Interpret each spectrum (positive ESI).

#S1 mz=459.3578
strong (>30%): 83.050 [C5H7O+] 459.357 [C28H47N2O3+ (precursor)]
medium (5-30%): 72.081 [C4H10N+] 165.091 [C10H13O2+] 314.247 [C21H32NO+ loss of C7H15NO2] 378.278 [C26H36NO+ loss of C2H11NO2] 396.289 [C26H38NO2+ loss of C2H9NO] 414.299 [C26H40NO3+ loss of C2H7N] 441.346 [C28H45N2O2+ loss of H2O]
weak (<5%): 55.055 [C4H7+] 100.076 [C5H10NO+] 151.076 [C9H11O2+] 204.101 [C12H14NO2+] 205.122 [C13H17O2+] 269.226 [C20H29+ loss of C8H18N2O3] 279.210 286.253 [C20H32N+ loss of C8H15NO3] 296.237 [C21H30N+ loss of C7H17NO3] 297.221 [C21H29O+ loss of C7H18N2O2] 328.226 [C21H30NO2+ loss of C7H17NO] 332.258 [C21H34NO2+ loss of C7H13NO]
-> Ion C28H47N2O3+, likely [M+H]+ of C28H46N2O3; structure open. Class: Steroids and steroid derivatives. Eluted at 303 s.

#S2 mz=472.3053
strong (>30%): 83.050 [C5H7O+] 277.195 [C21H25+ loss of C7H17NO5] 294.221 [C21H28N+ loss of C7H14O5] 376.263 [C26H34NO+ loss of C2H8O4]
medium (5-30%): 55.055 [C4H7+] 100.076 [C5H10NO+] 119.086 [C9H11+] 175.148 [C13H19+] 187.148 [C14H19+] 202.122 [C13H16NO+] 295.205 [C21H27O+ loss of C7H15NO4] 306.184 312.231 [C21H30NO+ loss of C7H12O4] 394.274 [C26H36NO2+ loss of C2H6O3] 412.284 [C26H38NO3+ loss of C2H4O2] 454.295 [C28H40NO4+ loss of H2O]
weak (<5%): 121.101 [C9H13+] 155.085 [C12H11+] 157.101 [C12H13+]
-> The ion is C28H42NO5+. Eluted at 303 s.

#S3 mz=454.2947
strong (>30%): 83.050 [C5H7O+] 100.076 [C5H10NO+] 202.122 [C13H16NO+] 277.194 [C21H25+ loss of C7H15NO4] 376.263 [C26H34NO+ loss of C2H6O3]
medium (5-30%): 55.055 [C4H7+] 109.101 [C8H13+] 119.085 [C9H11+] 120.081 [C8H10N+] 121.101 [C9H13+] 133.101 [C10H13+] 135.117 [C10H15+] 175.148 [C13H19+] 187.148 [C14H19+] 188.107 [C12H14NO+] 201.164 [C15H21+] 240.137 [C16H18NO+] 252.138 [C17H18NO+] 254.153 [C17H20NO+] 294.220 295.205 [C21H27O+ loss of C7H13NO3] 306.184 [C21H24NO+ loss of C7H16O3] 394.274 [C26H36NO2+ loss of C2H4O2] 454.298 [C28H40NO4+ (precursor)]
weak (<5%): 159.116 [C12H15+] 214.122 [C14H16NO+] 268.169 [C18H22NO+ loss of C10H18O3] 294.186 [C20H24NO+ loss of C8H16O3]
-> The ion is C28H40NO4+. Eluted at 303 s.

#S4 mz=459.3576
strong (>30%): 459.357 [C28H47N2O3+ (precursor)]
medium (5-30%): 83.050 [C5H7O+] 165.091 [C10H13O2+] 314.247 [C21H32NO+ loss of C7H15NO2] 378.278 [C26H36NO+ loss of C2H11NO2] 396.289 [C26H38NO2+ loss of C2H9NO] 414.299 [C26H40NO3+ loss of C2H7N] 441.347 [C28H45N2O2+ loss of H2O]
weak (<5%): 55.055 [C4H7+] 72.081 [C4H10N+] 100.076 [C5H10NO+] 204.102 [C12H14NO2+] 269.226 [C20H29+ loss of C8H18N2O3] 279.210 296.236 297.220 [C21H29O+ loss of C7H18N2O2] 328.227 [C21H30NO2+ loss of C7H17NO]
-> Ion C28H47N2O3+, likely [M+H]+ of C28H46N2O3; structure open. Class: Steroids and steroid derivatives. Eluted at 304 s.
Ranked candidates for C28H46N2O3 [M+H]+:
- CC=C(C)C(=O)NC1C(O)CC2(C)C3CCC4(C)C(=CCC4C(C)N(C)C)C3CCC2C1O 0.11
- CC(C)=CC(=O)NC1C(O)CC2(C)C(CCC3C4CC=C(C(C)N(C)C)C4(C)CCC32)C1O 0.10
- none of these 0.79

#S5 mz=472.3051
strong (>30%): 83.050 [C5H7O+] 277.195 [C21H25+ loss of C7H17NO5] 376.263 [C26H34NO+ loss of C2H8O4]
medium (5-30%): 55.055 [C4H7+] 100.076 [C5H10NO+] 119.085 [C9H11+] 175.148 [C13H19+] 187.148 [C14H19+] 202.122 [C13H16NO+] 294.221 [C21H28N+ loss of C7H14O5] 295.205 [C21H27O+ loss of C7H15NO4] 306.184 394.273 [C26H36NO2+ loss of C2H6O3] 412.284 [C26H38NO3+ loss of C2H4O2] 454.295 [C28H40NO4+ loss of H2O]
weak (<5%): 121.101 [C9H13+] 155.085 [C12H11+] 312.232 [C21H30NO+ loss of C7H12O4]
-> The ion is C28H42NO5+. Eluted at 304 s.

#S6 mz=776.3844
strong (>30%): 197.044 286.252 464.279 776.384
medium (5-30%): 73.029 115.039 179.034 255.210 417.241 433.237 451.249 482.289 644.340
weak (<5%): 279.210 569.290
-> Unassigned. Eluted at 304 s.

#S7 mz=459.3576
strong (>30%): 83.050 [C5H7O+] 459.357 [C28H47N2O3+ (precursor)]
medium (5-30%): 72.081 [C4H10N+] 165.091 [C10H13O2+] 314.247 [C21H32NO+ loss of C7H15NO2] 396.289 [C26H38NO2+ loss of C2H9NO] 414.298 441.347 [C28H45N2O2+ loss of H2O]
weak (<5%): 55.055 [C4H7+] 100.076 [C5H10NO+] 123.117 [C9H15+] 204.102 [C12H14NO2+] 205.122 [C13H17O2+] 269.225 279.210 286.252 [C20H32N+ loss of C8H15NO3] 296.237 [C21H30N+ loss of C7H17NO3] 297.220 332.258 [C21H34NO2+ loss of C7H13NO] 378.278 [C26H36NO+ loss of C2H11NO2] 418.350
-> Ion C28H47N2O3+, likely [M+H]+ of C28H46N2O3; structure open. Class: Steroids and steroid derivatives. Eluted at 305 s.

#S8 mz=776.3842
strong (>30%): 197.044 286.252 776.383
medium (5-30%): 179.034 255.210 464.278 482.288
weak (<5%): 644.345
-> Unassigned. Eluted at 305 s.

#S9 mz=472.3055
strong (>30%): 83.050 [C5H7O+] 165.091 [C10H13O2+] 277.195 [C21H25+ loss of C7H17NO5] 294.221 [C21H28N+ loss of C7H14O5] 295.205 [C21H27O+ loss of C7H15NO4] 376.263 [C26H34NO+ loss of C2H8O4]
medium (5-30%): 55.055 [C4H7+] 100.076 [C5H10NO+] 109.101 [C8H13+] 119.085 [C9H11+] 120.081 [C8H10N+] 166.094 171.116 [C13H15+] 175.148 [C13H19+] 187.112 [C13H15O+] 187.148 [C14H19+] 202.122 [C13H16NO+] 306.185 312.232 [C21H30NO+ loss of C7H12O4] 330.243 [C21H32NO2+ loss of C7H10O3] 372.252 390.263 [C23H36NO4+ loss of C5H6O] 394.274 [C26H36NO2+ loss of C2H6O3] 412.284 [C26H38NO3+ loss of C2H4O2] 454.298
weak (<5%): 133.101 [C10H13+] 135.117 [C10H15+] 137.096 [C9H13O+]
-> The ion is C28H42NO5+. Eluted at 305 s.

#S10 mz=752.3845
strong (>30%): 440.278 458.289 752.384 [C39H53F2N7O4P+ (precursor)]
medium (5-30%): 259.205 262.252 [C18H32N+] 395.220 734.373 [C39H51F2N7O3P+ loss of H2O]
weak (<5%): 57.034 [C3H5O+] 72.081 [C4H10N+] 73.029 85.029
-> C39H53F2N7O4P+ fits the precursor and fragments; [M+H]+ of C39H52F2N7O4P. Structure not assigned. Eluted at 305 s.

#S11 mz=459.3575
strong (>30%): 83.050 [C5H7O+] 459.357 [C28H47N2O3+ (precursor)]
medium (5-30%): 72.081 [C4H10N+] 100.076 [C5H10NO+] 109.101 [C8H13+] 135.117 [C10H15+] 165.091 [C10H13O2+] 175.148 [C13H19+] 193.158 [C13H21O+] 211.169 [C13H23O2+] 314.247 [C21H32NO+ loss of C7H15NO2] 332.257 [C21H34NO2+ loss of C7H13NO] 396.289 [C26H38NO2+ loss of C2H9NO] 414.299 [C26H40NO3+ loss of C2H7N]
weak (<5%): 95.086 [C7H11+] 119.085 [C9H11+] 204.101 [C12H14NO2+] 296.236 297.220 330.242 [C21H32NO2+ loss of C7H15NO] 378.278 441.346 [C28H45N2O2+ loss of H2O]
-> Ion C28H47N2O3+, likely [M+H]+ of C28H46N2O3; structure open. Class: Steroids and steroid derivatives. Eluted at 306 s.

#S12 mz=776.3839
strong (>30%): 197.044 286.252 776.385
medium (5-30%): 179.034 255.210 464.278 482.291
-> Unassigned. Eluted at 306 s.

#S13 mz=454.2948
strong (>30%): 83.050 [C5H7O+] 100.076 [C5H10NO+] 202.122 [C13H16NO+] 294.220 376.263 [C26H34NO+ loss of C2H6O3]
medium (5-30%): 55.055 [C4H7+] 119.086 [C9H11+] 120.081 [C8H10N+] 121.101 [C9H13+] 133.101 [C10H13+] 175.148 [C13H19+] 187.148 [C14H19+] 188.106 [C12H14NO+] 201.163 [C15H21+] 252.138 [C17H18NO+] 254.153 [C17H20NO+] 277.194 [C21H25+ loss of C7H15NO4] 295.205 [C21H27O+ loss of C7H13NO3] 306.185 [C21H24NO+ loss of C7H16O3] 312.231 [C21H30NO+ loss of C7H10O3] 394.273 [C26H36NO2+ loss of C2H4O2] 454.291 [C28H40NO4+ (precursor)]
weak (<5%): 107.086 [C8H11+] 135.117 [C10H15+] 159.117 [C12H15+] 160.075 [C10H10NO+] 240.138 [C16H18NO+] 294.186 [C20H24NO+ loss of C8H16O3]
-> The ion is C28H40NO4+. Eluted at 306 s.

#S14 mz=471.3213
strong (>30%): 83.050 [C5H7O+] 471.321 [C28H43N2O4+ (precursor)]
medium (5-30%): 55.055 [C4H7+] 72.081 [C4H10N+] 308.200 [C21H26NO+ loss of C7H17NO3] 326.210 [C21H28NO2+ loss of C7H15NO2] 390.243 [C26H32NO2+ loss of C2H11NO2] 408.252 [C26H34NO3+ loss of C2H9NO] 426.263 [C26H36NO4+ loss of C2H7N]
-> The ion is C28H43N2O4+. Class: Steroids and steroid derivatives. Eluted at 307 s.

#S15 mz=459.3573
strong (>30%): 109.101 [C8H13+] 119.086 [C9H11+] 135.117 [C10H15+] 175.148 [C13H19+] 193.158 [C13H21O+] 211.169 [C13H23O2+] 459.357 [C28H47N2O3+ (precursor)]
medium (5-30%): 83.050 [C5H7O+] 95.086 [C7H11+] 121.101 [C9H13+] 133.101 [C10H13+] 137.096 [C9H13O+]
weak (<5%): 85.029 [C4H5O2+] 107.086 [C8H11+] 123.080 [C8H11O+] 127.039 [C6H7O3+] 149.132 [C11H17+] 151.148 [C11H19+]
-> The ion is C28H47N2O3+. Class: Steroids and steroid derivatives. Eluted at 307 s.

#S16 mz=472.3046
strong (>30%): 83.050 [C5H7O+] 277.195 [C21H25+ loss of C7H17NO5] 294.221 [C21H28N+ loss of C7H14O5] 376.263 [C26H34NO+ loss of C2H8O4]
medium (5-30%): 55.055 [C4H7+] 100.076 [C5H10NO+] 119.086 [C9H11+] 175.148 [C13H19+] 187.148 [C14H19+] 202.122 [C13H16NO+] 295.205 [C21H27O+ loss of C7H15NO4] 306.185 312.231 [C21H30NO+ loss of C7H12O4] 394.273 [C26H36NO2+ loss of C2H6O3] 412.284 [C26H38NO3+ loss of C2H4O2]
weak (<5%): 121.101 [C9H13+] 155.085 [C12H11+] 157.101 [C12H13+] 171.116 [C13H15+] 454.294 [C28H40NO4+ loss of H2O]
-> The ion is C28H42NO5+. Eluted at 307 s.

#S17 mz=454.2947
strong (>30%): 83.050 [C5H7O+] 100.076 [C5H10NO+] 202.122 [C13H16NO+] 376.263 [C26H34NO+ loss of C2H6O3]
medium (5-30%): 55.055 [C4H7+] 119.086 [C9H11+] 120.081 [C8H10N+] 121.101 [C9H13+] 133.101 [C10H13+] 135.117 [C10H15+] 175.148 [C13H19+] 187.148 [C14H19+] 188.107 [C12H14NO+] 252.137 254.153 [C17H20NO+] 277.195 [C21H25+ loss of C7H15NO4] 294.221 [C21H28N+ loss of C7H12O4] 295.205 [C21H27O+ loss of C7H13NO3] 306.185 [C21H24NO+ loss of C7H16O3] 394.273 [C26H36NO2+ loss of C2H4O2]
weak (<5%): 109.101 [C8H13+] 146.096 [C10H12N+] 160.076 [C10H10NO+] 201.163 [C15H21+] 240.138 [C16H18NO+] 294.186 [C20H24NO+ loss of C8H16O3]
-> The ion is C28H40NO4+. Eluted at 307 s.

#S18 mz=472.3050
strong (>30%): 83.050 [C5H7O+] 277.195 [C21H25+ loss of C7H17NO5] 294.221 [C21H28N+ loss of C7H14O5] 376.263 [C26H34NO+ loss of C2H8O4]
medium (5-30%): 55.055 [C4H7+] 100.076 [C5H10NO+] 119.085 [C9H11+] 175.148 [C13H19+] 187.148 [C14H19+] 202.122 [C13H16NO+] 295.205 [C21H27O+ loss of C7H15NO4] 306.185 312.231 [C21H30NO+ loss of C7H12O4] 394.273 [C26H36NO2+ loss of C2H6O3] 412.284 [C26H38NO3+ loss of C2H4O2]
weak (<5%): 109.101 [C8H13+] 155.085 [C12H11+] 157.101 [C12H13+] 187.112 [C13H15O+] 454.293
-> The ion is C28H42NO5+. Eluted at 308 s.

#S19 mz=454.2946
strong (>30%): 83.050 [C5H7O+] 100.076 [C5H10NO+] 202.122 [C13H16NO+] 376.263 [C26H34NO+ loss of C2H6O3]
medium (5-30%): 55.055 [C4H7+] 119.086 [C9H11+] 120.081 [C8H10N+] 121.101 [C9H13+] 133.101 [C10H13+] 175.148 [C13H19+] 187.148 [C14H19+] 201.164 [C15H21+] 252.138 [C17H18NO+] 254.153 [C17H20NO+] 277.194 [C21H25+ loss of C7H15NO4] 294.221 [C21H28N+ loss of C7H12O4] 295.205 [C21H27O+ loss of C7H13NO3] 306.184 394.273 [C26H36NO2+ loss of C2H4O2]
weak (<5%): 109.101 [C8H13+] 146.097 [C10H12N+] 159.116 [C12H15+] 188.107 [C12H14NO+] 294.185 [C20H24NO+ loss of C8H16O3]
-> The ion is C28H40NO4+. Eluted at 308 s.

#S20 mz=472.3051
strong (>30%): 83.050 [C5H7O+] 277.195 [C21H25+ loss of C7H17NO5] 294.221 [C21H28N+ loss of C7H14O5] 295.205 [C21H27O+ loss of C7H15NO4] 312.231 376.263 [C26H34NO+ loss of C2H8O4]
medium (5-30%): 55.055 [C4H7+] 100.076 [C5H10NO+] 109.101 [C8H13+] 119.086 [C9H11+] 121.101 [C9H13+] 133.101 [C10H13+] 155.085 [C12H11+] 171.117 [C13H15+] 173.132 [C13H17+] 187.112 [C13H15O+] 187.148 [C14H19+] 202.122 [C13H16NO+] 216.138 [C14H18NO+] 237.164 [C18H21+] 306.185 330.242 [C21H32NO2+ loss of C7H10O3] 336.232 [C23H30NO+ loss of C5H12O4] 372.251 390.263 [C23H36NO4+ loss of C5H6O] 394.274 [C26H36NO2+ loss of C2H6O3] 412.284 [C26H38NO3+ loss of C2H4O2] 472.305 [C28H42NO5+ (precursor)]
-> The ion is C28H42NO5+. Eluted at 309 s.

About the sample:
Organism or sample type: Sarcococca ruscifolia
Instrument: Orbitrap Fusion
Material: stem
Setting: botanical garden, adult live plants
Project: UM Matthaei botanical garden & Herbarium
Tags: Plant peptides
